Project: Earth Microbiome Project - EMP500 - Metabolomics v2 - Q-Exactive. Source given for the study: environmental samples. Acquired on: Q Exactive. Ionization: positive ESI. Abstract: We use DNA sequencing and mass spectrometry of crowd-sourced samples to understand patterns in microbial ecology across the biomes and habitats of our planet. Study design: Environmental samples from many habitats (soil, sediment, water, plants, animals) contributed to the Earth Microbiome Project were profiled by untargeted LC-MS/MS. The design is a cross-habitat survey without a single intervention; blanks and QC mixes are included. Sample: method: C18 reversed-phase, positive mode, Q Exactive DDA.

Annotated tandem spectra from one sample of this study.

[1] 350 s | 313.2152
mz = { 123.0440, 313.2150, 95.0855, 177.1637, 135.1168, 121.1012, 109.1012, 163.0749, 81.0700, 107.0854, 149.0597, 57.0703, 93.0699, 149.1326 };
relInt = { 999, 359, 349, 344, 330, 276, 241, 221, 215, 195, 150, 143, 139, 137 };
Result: Level 3: related to the [M+H-H2O]+ ion of 4-hydroxy-3-[(2E,6E)-4-hydroxy-3,7,11-trimethyldodeca-2,6,10-trienyl]benzoic acid, CC(C)=CCCC(C)=CCC(O)C(C)=CCc1cc(C(=O)O)ccc1O, with -CO (-27.9949 Da). That gives C21H29O2+. The link is tentative.
Annotated peaks: 81.0700 = C6H9+ | 93.0699 = C7H9+ | 95.0855 = C7H11+ | 107.0854 = C8H11+ | 109.1012 = C8H13+ | 121.1012 = C9H13+ | 123.0440 = C7H7O2+ | 135.1168 = C10H15+ | 149.0597 = C9H9O2+ | 149.1326 = C11H17+ | 163.0749 = C10H11O2+ | 177.1637 = C13H21+ | 313.2150 = precursor

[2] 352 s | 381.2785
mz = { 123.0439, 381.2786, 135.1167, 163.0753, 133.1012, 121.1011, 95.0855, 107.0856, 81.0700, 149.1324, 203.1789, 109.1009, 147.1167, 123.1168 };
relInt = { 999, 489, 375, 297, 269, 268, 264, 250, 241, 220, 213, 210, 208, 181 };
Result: The ion is C26H37O2+.
Annotated peaks: 81.0700 = C6H9+ | 95.0855 = C7H11+ | 107.0856 = C8H11+ | 109.1009 = C8H13+ | 121.1011 = C9H13+ | 123.0439 = C7H7O2+ | 123.1168 = C9H15+ | 133.1012 = C10H13+ | 135.1167 = C10H15+ | 147.1167 = C11H15+ | 149.1324 = C11H17+ | 163.0753 = C10H11O2+ | 203.1789 = C15H23+ | 381.2786 = precursor

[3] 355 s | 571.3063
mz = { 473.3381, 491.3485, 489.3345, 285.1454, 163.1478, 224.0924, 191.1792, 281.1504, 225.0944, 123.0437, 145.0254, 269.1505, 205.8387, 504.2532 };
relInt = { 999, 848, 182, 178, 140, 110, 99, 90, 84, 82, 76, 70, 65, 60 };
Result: Ion C31H48NaO6S+, likely [M+Na]+ of C31H48O6S; structure open.
Structure candidates for C31H48O6S [M+Na]+, most likely first: halisulfate 1, CC(=CCc1cc(O)ccc1O)CCCC(C)C(CC1C(C)=CCC2C(C)(C)CCCC12C)OS(=O)(=O)O 0.19 | not listed 0.81
Annotated peaks: 123.0437 = C7H7O2+ | 145.0254 = C7H6NaO2+ | 163.1478 = C12H19+ | 191.1792 = C14H23+ | 225.0944 = C12H17O2S+ | 269.1505 = C16H22NaO2+ | 281.1504 = C17H22NaO2+ | 285.1454 = C16H22NaO3+ | 473.3381 = C31H46NaO2+ loss of H2O4S | 489.3345 = C31H46NaO3+ loss of H2O3S | 491.3485 = C31H48NaO3+ loss of SO3

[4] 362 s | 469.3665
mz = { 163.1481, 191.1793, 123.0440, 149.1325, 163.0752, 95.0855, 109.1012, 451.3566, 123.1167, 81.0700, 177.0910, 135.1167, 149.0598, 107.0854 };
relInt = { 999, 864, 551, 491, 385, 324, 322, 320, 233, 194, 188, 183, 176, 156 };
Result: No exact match. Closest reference: Allobetulin, CC1(C)CCC23CCC4(C)C(CCC5C6(C)CCC(O)C(C)(C)C6CCC54C)C2C1OC3 ([M+H-H2O]+ 425.3778), shifted by +43.9898 (+CO2). Ion formula C31H49O3+. Reads as a carboxyl group added. Treat the relationship as a lead only.
Annotated peaks: 81.0700 = C6H9+ | 95.0855 = C7H11+ | 107.0854 = C8H11+ | 109.1012 = C8H13+ | 123.0440 = C7H7O2+ | 123.1167 = C9H15+ | 135.1167 = C10H15+ | 149.0598 = C9H9O2+ | 149.1325 = C11H17+ | 163.0752 = C10H11O2+ | 163.1481 = C12H19+ | 177.0910 = C11H13O2+ | 191.1793 = C14H23+ | 451.3566 = C31H47O2+ loss of H2O

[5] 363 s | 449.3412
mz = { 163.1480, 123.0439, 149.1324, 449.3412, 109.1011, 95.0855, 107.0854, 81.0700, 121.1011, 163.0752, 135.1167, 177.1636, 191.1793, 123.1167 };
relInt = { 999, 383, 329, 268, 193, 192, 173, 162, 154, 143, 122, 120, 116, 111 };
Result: Ion formula probably C31H45O2+.
Annotated peaks: 81.0700 = C6H9+ | 95.0855 = C7H11+ | 107.0854 = C8H11+ | 109.1011 = C8H13+ | 121.1011 = C9H13+ | 123.0439 = C7H7O2+ | 123.1167 = C9H15+ | 135.1167 = C10H15+ | 149.1324 = C11H17+ | 163.0752 = C10H11O2+ | 163.1480 = C12H19+ | 177.1636 = C13H21+ | 191.1793 = C14H23+ | 449.3412 = precursor

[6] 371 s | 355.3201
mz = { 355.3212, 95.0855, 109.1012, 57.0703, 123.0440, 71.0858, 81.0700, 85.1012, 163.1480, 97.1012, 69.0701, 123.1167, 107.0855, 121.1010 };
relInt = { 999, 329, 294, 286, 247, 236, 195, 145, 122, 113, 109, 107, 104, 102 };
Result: The ion is C22H43O3+.
Annotated peaks: 57.0703 = C4H9+ | 69.0701 = C5H9+ | 71.0858 = C5H11+ | 81.0700 = C6H9+ | 85.1012 = C6H13+ | 95.0855 = C7H11+ | 97.1012 = C7H13+ | 107.0855 = C8H11+ | 109.1012 = C8H13+ | 121.1010 = C9H13+ | 123.1167 = C9H15+ | 163.1480 = C12H19+ | 355.3212 = precursor

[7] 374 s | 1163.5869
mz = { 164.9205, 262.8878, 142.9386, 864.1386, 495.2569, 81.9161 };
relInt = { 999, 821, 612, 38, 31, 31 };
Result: No annotation.

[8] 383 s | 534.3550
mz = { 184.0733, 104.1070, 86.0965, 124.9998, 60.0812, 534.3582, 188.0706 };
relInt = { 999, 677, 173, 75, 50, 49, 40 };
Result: Fragments are those of a lysophosphatidylcholine. Mass fits LPC 19:2, C27H52NO7P, as [M+H]+.
Annotated peaks: 60.0812 = C3H10N+ | 86.0965 = C5H12N+ | 104.1070 = C5H14NO+ | 124.9998 = C2H6O4P+ | 184.0733 = C5H15NO4P+ | 188.0706 = C11H10NO2+ | 534.3582 = precursor
